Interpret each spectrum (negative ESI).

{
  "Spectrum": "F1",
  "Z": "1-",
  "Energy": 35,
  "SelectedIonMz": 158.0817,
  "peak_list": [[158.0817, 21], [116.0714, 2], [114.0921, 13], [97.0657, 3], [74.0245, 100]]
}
Likely formula C7H13NO3 ([M-H]-, ion C7H12NO3-). (p = 0.98). It comes off at 264 s.
Chance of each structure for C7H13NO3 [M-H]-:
- Isovalerylglycine, CC(C)CC(=O)NCC(=O)O: 0.08
- Gly-C5:0, CCCCC(=O)NCC(=O)O: 0.07
- 2-methylbutyrylglycine, CCC(C)C(=O)NCC(=O)O: 0.05
- none of these: 0.80
Peak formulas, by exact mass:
- m/z 158.0817 C7H12NO3- (precursor)
- m/z 114.0921 C6H12NO- (CO2 lost)
- m/z 74.0245 C2H4NO2- (C5H8O lost)

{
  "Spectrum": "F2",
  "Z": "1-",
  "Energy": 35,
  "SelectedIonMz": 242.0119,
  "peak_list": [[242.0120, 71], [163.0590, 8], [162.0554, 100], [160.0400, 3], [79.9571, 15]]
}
Likely formula C9H9NO5S ([M-H]-, ion C9H8NO5S-). (p = 1.00). It comes off at 264 s.
Peak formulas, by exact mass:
- m/z 242.0120 C9H8NO5S- (precursor)
- m/z 162.0554 C9H8NO2- (SO3 lost)

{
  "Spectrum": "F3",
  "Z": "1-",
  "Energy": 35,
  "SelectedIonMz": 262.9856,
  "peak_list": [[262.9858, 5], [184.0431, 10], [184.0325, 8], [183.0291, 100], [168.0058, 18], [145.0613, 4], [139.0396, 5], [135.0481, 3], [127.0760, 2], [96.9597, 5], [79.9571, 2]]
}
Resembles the [M-H]- spectrum of Syringic acid sulfate (COc1cc(C(=O)O)cc(OC)c1OS(=O)(=O)O, m/z 277.0024); the precursor differs by -CH2. (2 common, 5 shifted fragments) Formula C8H8O8S, [M-H]-. Most simply one CH2 fewer (demethylated form or lower homolog), position undetermined. The link is tentative. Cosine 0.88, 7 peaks. It comes off at 263 s.
Peak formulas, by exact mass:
- m/z 262.9858 C8H7O8S- (precursor)
- m/z 183.0291 C8H7O5- (SO3 lost)
- m/z 168.0058 C7H4O5-•
- m/z 139.0396 C7H7O3-
- m/z 96.9597 HO4S-

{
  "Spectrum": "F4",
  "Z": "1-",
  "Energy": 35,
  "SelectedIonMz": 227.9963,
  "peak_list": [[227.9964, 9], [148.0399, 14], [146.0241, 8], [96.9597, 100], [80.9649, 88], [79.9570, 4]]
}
The ion is C8H6NO5S-. (p = 1.00). It comes off at 263 s.
Peak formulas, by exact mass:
- m/z 227.9964 C8H6NO5S- (precursor)
- m/z 148.0399 C8H6NO2- (SO3 lost)
- m/z 96.9597 HO4S-
- m/z 80.9649 HO3S-

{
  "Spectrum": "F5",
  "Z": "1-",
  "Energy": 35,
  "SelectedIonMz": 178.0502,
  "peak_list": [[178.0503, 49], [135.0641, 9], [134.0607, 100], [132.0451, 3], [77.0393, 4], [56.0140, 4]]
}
The ion is C9H8NO3-. (p = 1.00). It comes off at 264 s.
Peak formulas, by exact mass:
- m/z 178.0503 C9H8NO3- (precursor)
- m/z 134.0607 C8H8NO- (CO2 lost)

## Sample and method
Mass spectrometer: Thermo Orbitrap Exploris 480
Preparation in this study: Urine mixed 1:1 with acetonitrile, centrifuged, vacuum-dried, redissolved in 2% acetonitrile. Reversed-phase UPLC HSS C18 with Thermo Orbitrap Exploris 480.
Run type: pooled QC
Sample: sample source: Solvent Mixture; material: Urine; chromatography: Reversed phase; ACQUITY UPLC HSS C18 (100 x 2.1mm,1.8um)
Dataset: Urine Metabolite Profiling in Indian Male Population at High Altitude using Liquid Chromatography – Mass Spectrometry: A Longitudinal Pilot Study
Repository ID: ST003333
